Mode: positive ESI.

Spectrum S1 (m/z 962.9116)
strong (>30%): 577.519 [C37H69O4+] 663.728 689.640 [C45H85O4+]
medium (5-30%): 894.818 895.636 902.455
weak (<5%): 915.727
Annotation?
Ion formula C61H120NO6+; adduct and structure open. Class: Glycerolipids. tR 1686 s.

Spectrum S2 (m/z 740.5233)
strong (>30%): 599.507 [C39H67O4+]
medium (5-30%): 642.580 731.496
weak (<5%): 283.091
Annotation?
Ion formula C41H75NO8P+; adduct and structure open. Class: Glycerophospholipids. tR 756 s.

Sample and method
Species: Mus musculus
Acquired on: LTQ-FT Thermo Scientific
Preparation in this study: Lipid droplets isolated from mouse liver, lipids extracted, diluted 1:50 for TG and 1:3 for phospholipids; reverse-phase C18 UHPLC (Hypersil GOLD) with positive ESI on LTQ-FT Ultra.
Material: hepatocyte lipid droplets
Method: TG positive mode LC-MS, LTQ ion trap
Treatment: fasted, normal chow diet
Genotype: wild type
Data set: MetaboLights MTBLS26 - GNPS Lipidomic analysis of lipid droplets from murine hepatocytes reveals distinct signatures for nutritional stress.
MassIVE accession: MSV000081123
